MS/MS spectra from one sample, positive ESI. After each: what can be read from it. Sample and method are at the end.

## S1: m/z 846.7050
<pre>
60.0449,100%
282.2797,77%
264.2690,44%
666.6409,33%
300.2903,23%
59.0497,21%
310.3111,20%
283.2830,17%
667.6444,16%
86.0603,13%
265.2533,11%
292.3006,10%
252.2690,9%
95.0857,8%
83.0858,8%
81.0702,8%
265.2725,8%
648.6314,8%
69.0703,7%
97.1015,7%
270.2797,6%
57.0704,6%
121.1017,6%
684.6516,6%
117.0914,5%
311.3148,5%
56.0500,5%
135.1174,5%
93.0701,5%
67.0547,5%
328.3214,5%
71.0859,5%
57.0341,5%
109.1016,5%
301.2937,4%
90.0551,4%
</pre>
Ion C48H96NO10+, likely [M+H]+ of C48H95NO10; structure open. Estimated probability 0.96. Retention 381 s.
Annotated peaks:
56.0500 C3H6N+
57.0341 C3H5O+
57.0704 C4H9+
59.0497 C3H7O+
60.0449 C2H6NO+
67.0547 C5H7+
69.0703 C5H9+
71.0859 C5H11+
81.0702 C6H9+
83.0858 C6H11+
86.0603 C4H8NO+
93.0701 C7H9+
95.0857 C7H11+
97.1015 C7H13+
109.1016 C8H13+
117.0914 C6H13O2+
121.1017 C9H13+
135.1174 C10H15+
252.2690 C17H34N+
264.2690 C18H34N+
265.2533 C18H33O+
270.2797 C17H36NO+
282.2797 C18H36NO+
292.3006 C20H38N+
300.2903 C18H38NO2+
310.3111 C20H40NO+
328.3214 C20H42NO2+
648.6314 C42H82NO3+
666.6409 C42H84NO4+
684.6516 C42H86NO5+

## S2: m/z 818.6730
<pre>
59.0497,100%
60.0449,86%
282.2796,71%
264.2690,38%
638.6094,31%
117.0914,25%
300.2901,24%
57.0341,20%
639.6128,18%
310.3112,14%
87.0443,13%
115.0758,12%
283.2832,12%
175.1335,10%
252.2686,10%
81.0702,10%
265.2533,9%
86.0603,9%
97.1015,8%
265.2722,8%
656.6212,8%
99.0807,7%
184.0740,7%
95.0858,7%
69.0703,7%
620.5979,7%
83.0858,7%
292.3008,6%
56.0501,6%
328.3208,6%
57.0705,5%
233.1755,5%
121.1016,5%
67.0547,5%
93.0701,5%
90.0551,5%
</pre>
Ion C46H92NO10+, likely [M+H]+ of C46H91NO10; structure open. Estimated probability 0.98. Retention 401 s.
Annotated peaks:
56.0501 C3H6N+
57.0341 C3H5O+
57.0705 C4H9+
59.0497 C3H7O+
60.0449 C2H6NO+
67.0547 C5H7+
69.0703 C5H9+
81.0702 C6H9+
83.0858 C6H11+
86.0603 C4H8NO+
87.0443 C4H7O2+
90.0551 C3H8NO2+
93.0701 C7H9+
95.0858 C7H11+
97.1015 C7H13+
99.0807 C6H11O+
115.0758 C6H11O2+
117.0914 C6H13O2+
121.1016 C9H13+
175.1335 C9H19O3+
233.1755 C12H25O4+
252.2686 C17H34N+
264.2690 C18H34N+
265.2533 C18H33O+
282.2796 C18H36NO+
292.3008 C20H38N+
300.2901 C18H38NO2+
310.3112 C20H40NO+
620.5979 C40H78NO3+
638.6094 C40H80NO4+
656.6212 C40H82NO5+

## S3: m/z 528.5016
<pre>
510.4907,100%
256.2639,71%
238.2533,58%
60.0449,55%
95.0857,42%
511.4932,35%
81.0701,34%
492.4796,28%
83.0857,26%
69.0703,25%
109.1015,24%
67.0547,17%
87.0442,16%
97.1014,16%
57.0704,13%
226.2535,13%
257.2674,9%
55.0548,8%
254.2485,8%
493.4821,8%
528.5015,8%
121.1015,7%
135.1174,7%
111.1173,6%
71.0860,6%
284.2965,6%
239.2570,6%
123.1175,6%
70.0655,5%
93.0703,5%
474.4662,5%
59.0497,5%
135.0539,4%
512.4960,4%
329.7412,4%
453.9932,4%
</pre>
Ion C32H66NO4+, likely [M+H]+ of C32H65NO4; structure open. Class: Sphingolipids. Estimated probability 0.97. Retention 394 s.
Annotated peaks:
55.0548 C4H7+
57.0704 C4H9+
59.0497 C3H7O+
60.0449 C2H6NO+
67.0547 C5H7+
69.0703 C5H9+
70.0655 C4H8N+
71.0860 C5H11+
81.0701 C6H9+
83.0857 C6H11+
87.0442 C4H7O2+
93.0703 C7H9+
95.0857 C7H11+
97.1014 C7H13+
109.1015 C8H13+
111.1173 C8H15+
121.1015 C9H13+
123.1175 C9H15+
135.1174 C10H15+
226.2535 C15H32N+
238.2533 C16H32N+
254.2485 C16H32NO+
256.2639 C16H34NO+
284.2965 C18H38NO+
492.4796 C32H62NO2+
510.4907 C32H64NO3+
528.5015 C32H66NO4+ precursor

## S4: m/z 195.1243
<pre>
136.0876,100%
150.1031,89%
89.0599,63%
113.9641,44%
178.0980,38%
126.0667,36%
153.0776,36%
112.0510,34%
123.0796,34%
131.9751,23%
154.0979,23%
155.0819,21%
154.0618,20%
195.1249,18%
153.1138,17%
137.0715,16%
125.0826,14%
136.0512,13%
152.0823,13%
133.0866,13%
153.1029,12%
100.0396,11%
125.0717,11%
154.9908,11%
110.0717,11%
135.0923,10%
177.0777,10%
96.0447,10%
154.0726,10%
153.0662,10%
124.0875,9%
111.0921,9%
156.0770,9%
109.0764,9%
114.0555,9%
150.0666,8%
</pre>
Composition C9H15N4O+; not identified further. Another ion of the same compound would help confirm this. Estimated probability 0.96. Retention 377 s.
Annotated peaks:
96.0447 C5H6NO+
109.0764 C6H9N2+
110.0717 C5H8N3+
111.0921 C6H11N2+
112.0510 C4H6N3O+
123.0796 C6H9N3+•
124.0875 C6H10N3+
125.0717 C6H9N2O+
125.0826 C5H9N4+
126.0667 C5H8N3O+
135.0923 C8H11N2+
136.0512 C6H6N3O+
136.0876 C7H10N3+
137.0715 C7H9N2O+
150.0666 C7H8N3O+
150.1031 C8H12N3+
152.0823 C7H10N3O+
153.0776 C6H9N4O+
153.1029 C8H13N2O+
153.1138 C7H13N4+
154.0979 C7H12N3O+
178.0980 C9H12N3O+
195.1249 C9H15N4O+ precursor

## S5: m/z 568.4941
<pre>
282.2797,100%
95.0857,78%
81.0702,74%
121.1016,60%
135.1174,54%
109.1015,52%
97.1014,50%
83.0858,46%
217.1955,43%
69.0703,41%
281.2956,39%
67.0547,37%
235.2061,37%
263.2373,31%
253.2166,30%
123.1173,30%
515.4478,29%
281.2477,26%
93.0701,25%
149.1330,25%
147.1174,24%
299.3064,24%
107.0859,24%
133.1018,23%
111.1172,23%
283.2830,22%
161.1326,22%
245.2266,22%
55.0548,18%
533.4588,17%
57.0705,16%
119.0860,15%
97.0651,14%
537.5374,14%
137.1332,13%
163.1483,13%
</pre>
Best ion formula, uncertain: C34H66NO5+. Estimated probability 0.70. Retention 392 s.
Annotated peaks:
55.0548 C4H7+
57.0705 C4H9+
67.0547 C5H7+
69.0703 C5H9+
81.0702 C6H9+
83.0858 C6H11+
93.0701 C7H9+
95.0857 C7H11+
97.0651 C6H9O+
97.1014 C7H13+
107.0859 C8H11+
109.1015 C8H13+
111.1172 C8H15+
119.0860 C9H11+
121.1016 C9H13+
123.1173 C9H15+
133.1018 C10H13+
135.1174 C10H15+
137.1332 C10H17+
147.1174 C11H15+
149.1330 C11H17+
161.1326 C12H17+
163.1483 C12H19+
217.1955 C16H25+
235.2061 C16H27O+
245.2266 C18H29+
253.2166 C16H29O2+
263.2373 C18H31O+
281.2477 C18H33O2+
282.2797 C18H36NO+
515.4478 C34H59O3+
533.4588 C34H61O4+

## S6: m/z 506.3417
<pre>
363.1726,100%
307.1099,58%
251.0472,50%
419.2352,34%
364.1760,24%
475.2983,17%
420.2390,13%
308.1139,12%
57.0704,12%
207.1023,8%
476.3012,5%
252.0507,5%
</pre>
Unassigned. Retention 378 s.

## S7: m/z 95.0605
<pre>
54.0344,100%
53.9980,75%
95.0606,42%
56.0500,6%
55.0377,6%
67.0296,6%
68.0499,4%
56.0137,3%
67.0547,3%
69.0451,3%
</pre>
Composition C5H7N2+; not identified further. Estimated probability 1.00. Retention 376 s.
Annotated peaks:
54.0344 C3H4N+
56.0500 C3H6N+
67.0296 C3H3N2+
68.0499 C4H6N+
95.0606 C5H7N2+ precursor

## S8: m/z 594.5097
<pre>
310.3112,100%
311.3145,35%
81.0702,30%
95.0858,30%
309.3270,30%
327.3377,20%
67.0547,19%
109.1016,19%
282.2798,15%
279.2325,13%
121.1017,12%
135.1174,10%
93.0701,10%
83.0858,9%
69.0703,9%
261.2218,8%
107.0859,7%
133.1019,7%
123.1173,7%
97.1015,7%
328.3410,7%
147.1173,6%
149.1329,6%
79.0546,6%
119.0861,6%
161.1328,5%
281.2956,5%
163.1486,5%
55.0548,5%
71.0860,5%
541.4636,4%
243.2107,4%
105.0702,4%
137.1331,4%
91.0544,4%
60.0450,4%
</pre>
Composition C36H68NO5+; not identified further. Estimated probability 0.97. Retention 384 s.
Annotated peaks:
55.0548 C4H7+
67.0547 C5H7+
69.0703 C5H9+
71.0860 C5H11+
79.0546 C6H7+
81.0702 C6H9+
83.0858 C6H11+
93.0701 C7H9+
95.0858 C7H11+
97.1015 C7H13+
107.0859 C8H11+
109.1016 C8H13+
119.0861 C9H11+
121.1017 C9H13+
123.1173 C9H15+
133.1019 C10H13+
135.1174 C10H15+
147.1173 C11H15+
149.1329 C11H17+
161.1328 C12H17+
163.1486 C12H19+
261.2218 C18H29O+
279.2325 C18H31O2+
282.2798 C18H36NO+
310.3112 C20H40NO+
541.4636 C36H61O3+

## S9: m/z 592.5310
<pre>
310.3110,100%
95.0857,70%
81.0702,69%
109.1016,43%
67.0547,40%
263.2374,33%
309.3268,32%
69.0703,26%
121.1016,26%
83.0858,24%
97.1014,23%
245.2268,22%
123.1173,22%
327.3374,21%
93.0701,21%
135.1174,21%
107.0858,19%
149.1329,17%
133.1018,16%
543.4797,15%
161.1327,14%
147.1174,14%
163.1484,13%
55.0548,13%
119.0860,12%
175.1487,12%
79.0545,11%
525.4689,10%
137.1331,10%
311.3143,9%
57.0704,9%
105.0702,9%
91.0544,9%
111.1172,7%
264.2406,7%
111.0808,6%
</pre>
Composition C37H70NO4+; not identified further. Class: Fatty Acyls. Estimated probability 0.97. Retention 390 s.
Annotated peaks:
55.0548 C4H7+
57.0704 C4H9+
67.0547 C5H7+
69.0703 C5H9+
79.0545 C6H7+
81.0702 C6H9+
83.0858 C6H11+
91.0544 C7H7+
93.0701 C7H9+
95.0857 C7H11+
97.1014 C7H13+
105.0702 C8H9+
107.0858 C8H11+
109.1016 C8H13+
111.0808 C7H11O+
111.1172 C8H15+
119.0860 C9H11+
121.1016 C9H13+
123.1173 C9H15+
133.1018 C10H13+
135.1174 C10H15+
137.1331 C10H17+
147.1174 C11H15+
149.1329 C11H17+
161.1327 C12H17+
163.1484 C12H19+
175.1487 C13H19+
245.2268 C18H29+
263.2374 C18H31O+
310.3110 C20H40NO+
525.4689 C36H61O2+
543.4797 C36H63O3+

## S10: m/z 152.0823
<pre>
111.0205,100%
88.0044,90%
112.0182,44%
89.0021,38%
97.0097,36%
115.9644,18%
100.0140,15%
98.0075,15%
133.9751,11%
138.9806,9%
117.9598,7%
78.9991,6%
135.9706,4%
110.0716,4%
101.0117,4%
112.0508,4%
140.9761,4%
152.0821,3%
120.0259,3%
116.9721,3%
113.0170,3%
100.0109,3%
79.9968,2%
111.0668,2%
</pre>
Unknown. Retention 397 s.

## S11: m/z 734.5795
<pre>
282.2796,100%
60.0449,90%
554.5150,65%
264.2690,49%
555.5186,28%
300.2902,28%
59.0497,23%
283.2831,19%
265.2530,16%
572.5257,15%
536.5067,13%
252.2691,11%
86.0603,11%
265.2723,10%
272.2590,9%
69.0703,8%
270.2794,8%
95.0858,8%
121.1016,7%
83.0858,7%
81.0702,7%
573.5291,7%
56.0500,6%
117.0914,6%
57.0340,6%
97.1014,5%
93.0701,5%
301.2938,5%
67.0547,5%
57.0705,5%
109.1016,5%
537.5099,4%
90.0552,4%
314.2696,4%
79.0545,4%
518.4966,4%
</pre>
Ion C40H80NO10+, likely [M+H]+ of C40H79NO10; structure open. Estimated probability 0.99. Retention 381 s.
Annotated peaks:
56.0500 C3H6N+
57.0340 C3H5O+
57.0705 C4H9+
59.0497 C3H7O+
60.0449 C2H6NO+
67.0547 C5H7+
69.0703 C5H9+
81.0702 C6H9+
83.0858 C6H11+
86.0603 C4H8NO+
90.0552 C3H8NO2+
93.0701 C7H9+
95.0858 C7H11+
97.1014 C7H13+
109.1016 C8H13+
117.0914 C6H13O2+
121.1016 C9H13+
252.2691 C17H34N+
264.2690 C18H34N+
265.2530 C18H33O+
270.2794 C17H36NO+
272.2590 C16H34NO2+
282.2796 C18H36NO+
300.2902 C18H38NO2+
536.5067 C34H66NO3+
554.5150 C34H68NO4+
572.5257 C34H70NO5+

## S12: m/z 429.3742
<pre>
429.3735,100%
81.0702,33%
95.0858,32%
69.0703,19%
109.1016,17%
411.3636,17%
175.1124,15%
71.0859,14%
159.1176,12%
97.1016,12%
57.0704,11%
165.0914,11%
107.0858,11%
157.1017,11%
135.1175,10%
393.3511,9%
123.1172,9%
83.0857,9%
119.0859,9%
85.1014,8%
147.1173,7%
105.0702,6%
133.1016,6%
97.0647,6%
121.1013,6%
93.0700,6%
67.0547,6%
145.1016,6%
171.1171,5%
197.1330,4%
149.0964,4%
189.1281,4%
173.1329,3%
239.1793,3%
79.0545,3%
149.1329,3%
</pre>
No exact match. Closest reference: cholestan-6-oxo-3,5-diol (LMST01010126), CC(C)CCCC(C)C1CCC2C3CC(=O)C4(O)CC(O)CCC4(C)C3CCC12C ([M+H-H2O]+ 401.3414), shifted by +28.0313 (+C2H4). (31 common, 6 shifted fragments) That gives C29H49O2+. Treat the relationship as a lead only. Retention 377 s.
Annotated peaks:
57.0704 C4H9+
67.0547 C5H7+
69.0703 C5H9+
71.0859 C5H11+
81.0702 C6H9+
83.0857 C6H11+
85.1014 C6H13+
93.0700 C7H9+
95.0858 C7H11+
97.1016 C7H13+
105.0702 C8H9+
107.0858 C8H11+
109.1016 C8H13+
119.0859 C9H11+
121.1013 C9H13+
123.1172 C9H15+
133.1016 C10H13+
135.1175 C10H15+
145.1016 C11H13+
147.1173 C11H15+
149.0964 C10H13O+
149.1329 C11H17+
157.1017 C12H13+
159.1176 C12H15+
171.1171 C13H15+
173.1329 C13H17+
175.1124 C12H15O+
189.1281 C13H17O+
411.3636 C29H47O+
429.3735 C29H49O2+ precursor

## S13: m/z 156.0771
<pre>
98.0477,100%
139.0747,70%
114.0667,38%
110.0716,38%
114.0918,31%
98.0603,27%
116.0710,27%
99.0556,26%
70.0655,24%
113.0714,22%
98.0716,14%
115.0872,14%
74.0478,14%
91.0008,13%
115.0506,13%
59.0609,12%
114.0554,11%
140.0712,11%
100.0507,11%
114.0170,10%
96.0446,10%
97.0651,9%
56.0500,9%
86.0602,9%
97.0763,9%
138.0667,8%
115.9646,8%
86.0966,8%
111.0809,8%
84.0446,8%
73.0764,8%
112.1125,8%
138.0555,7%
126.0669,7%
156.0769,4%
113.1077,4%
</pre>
Ion C6H10N3O2+, likely [M+H]+ of C6H9N3O2; structure open. Estimated probability 0.72. Retention 383 s.
Annotated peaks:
56.0500 C3H6N+
59.0609 C2H7N2+
70.0655 C4H8N+
73.0764 C3H9N2+
84.0446 C4H6NO+
86.0602 C4H8NO+
96.0446 C5H6NO+
97.0763 C5H9N2+
98.0603 C5H8NO+
98.0716 C4H8N3+
99.0556 C4H7N2O+
100.0507 C3H6N3O+
110.0716 C5H8N3+
113.0714 C5H9N2O+
114.0554 C5H8NO2+
114.0667 C4H8N3O+
115.0506 C4H7N2O2+
116.0710 C5H10NO2+
126.0669 C5H8N3O+
138.0667 C6H8N3O+
139.0747 C6H9N3O+•
156.0769 C6H10N3O2+ precursor

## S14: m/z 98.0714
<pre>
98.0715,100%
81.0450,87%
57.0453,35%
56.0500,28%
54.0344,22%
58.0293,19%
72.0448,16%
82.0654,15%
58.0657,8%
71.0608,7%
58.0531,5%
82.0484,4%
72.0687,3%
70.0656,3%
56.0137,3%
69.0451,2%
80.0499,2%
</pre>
Composition C4H8N3+; not identified further. Estimated probability 1.00. Retention 396 s.
Annotated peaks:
54.0344 C3H4N+
56.0500 C3H6N+
57.0453 C2H5N2+
58.0657 C3H8N+
71.0608 C3H7N2+
81.0450 C4H5N2+
98.0715 C4H8N3+ precursor

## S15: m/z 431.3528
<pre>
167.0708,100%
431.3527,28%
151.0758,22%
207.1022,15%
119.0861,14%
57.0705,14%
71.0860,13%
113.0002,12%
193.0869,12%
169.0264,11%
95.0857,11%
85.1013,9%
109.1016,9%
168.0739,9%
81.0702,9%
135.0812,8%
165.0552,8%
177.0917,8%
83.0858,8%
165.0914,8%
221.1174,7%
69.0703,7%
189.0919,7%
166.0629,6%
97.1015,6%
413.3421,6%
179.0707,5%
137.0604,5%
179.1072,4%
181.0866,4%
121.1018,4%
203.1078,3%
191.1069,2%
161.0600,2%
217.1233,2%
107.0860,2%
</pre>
Composition C28H47O3+; not identified further. Estimated probability 0.99. Retention 392 s.
Annotated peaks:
57.0705 C4H9+
69.0703 C5H9+
71.0860 C5H11+
81.0702 C6H9+
83.0858 C6H11+
85.1013 C6H13+
95.0857 C7H11+
97.1015 C7H13+
109.1016 C8H13+
119.0861 C9H11+
135.0812 C9H11O+
137.0604 C8H9O2+
151.0758 C9H11O2+
165.0552 C9H9O3+
165.0914 C10H13O2+
167.0708 C9H11O3+
177.0917 C11H13O2+
179.0707 C10H11O3+
179.1072 C11H15O2+
181.0866 C10H13O3+
189.0919 C12H13O2+
193.0869 C11H13O3+
207.1022 C12H15O3+
221.1174 C13H17O3+
413.3421 C28H45O2+
431.3527 C28H47O3+ precursor

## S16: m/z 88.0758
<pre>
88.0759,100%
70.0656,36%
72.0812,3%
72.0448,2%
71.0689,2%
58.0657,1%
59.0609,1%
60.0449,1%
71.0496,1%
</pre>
Composition C4H10NO+; not identified further. Estimated probability 1.00. Retention 400 s.
Annotated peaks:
58.0657 C3H8N+
70.0656 C4H8N+
72.0448 C3H6NO+
88.0759 C4H10NO+ precursor

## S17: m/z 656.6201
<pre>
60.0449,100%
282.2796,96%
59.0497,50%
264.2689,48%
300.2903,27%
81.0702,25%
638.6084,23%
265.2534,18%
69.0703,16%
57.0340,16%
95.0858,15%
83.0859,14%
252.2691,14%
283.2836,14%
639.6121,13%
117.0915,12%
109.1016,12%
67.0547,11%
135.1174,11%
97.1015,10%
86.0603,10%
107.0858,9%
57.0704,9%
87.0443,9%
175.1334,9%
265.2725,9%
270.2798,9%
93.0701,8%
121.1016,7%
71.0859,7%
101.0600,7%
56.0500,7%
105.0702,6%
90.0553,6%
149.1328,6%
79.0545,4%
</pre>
Composition C40H82NO5+; not identified further. Class: Sphingolipids. Estimated probability 1.00. Retention 389 s.
Annotated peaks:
56.0500 C3H6N+
57.0340 C3H5O+
57.0704 C4H9+
59.0497 C3H7O+
60.0449 C2H6NO+
67.0547 C5H7+
69.0703 C5H9+
71.0859 C5H11+
81.0702 C6H9+
83.0859 C6H11+
86.0603 C4H8NO+
87.0443 C4H7O2+
90.0553 C3H8NO2+
93.0701 C7H9+
95.0858 C7H11+
97.1015 C7H13+
101.0600 C5H9O2+
105.0702 C8H9+
107.0858 C8H11+
109.1016 C8H13+
117.0915 C6H13O2+
121.1016 C9H13+
135.1174 C10H15+
149.1328 C11H17+
175.1334 C9H19O3+
252.2691 C17H34N+
264.2689 C18H34N+
265.2534 C18H33O+
270.2798 C17H36NO+
282.2796 C18H36NO+
300.2903 C18H38NO2+
638.6084 C40H80NO4+

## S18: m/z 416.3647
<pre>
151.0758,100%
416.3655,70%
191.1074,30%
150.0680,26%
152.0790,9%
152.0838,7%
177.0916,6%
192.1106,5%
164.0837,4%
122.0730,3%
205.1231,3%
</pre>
Unknown. Retention 403 s.

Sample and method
Source: Mus musculus
MS platform: Q-Exactive
Study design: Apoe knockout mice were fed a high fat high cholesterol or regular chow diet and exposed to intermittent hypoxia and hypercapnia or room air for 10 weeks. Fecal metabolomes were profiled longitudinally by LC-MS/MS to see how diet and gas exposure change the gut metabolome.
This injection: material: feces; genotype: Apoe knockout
Dataset: ApoEKO IHC mousegut
Repository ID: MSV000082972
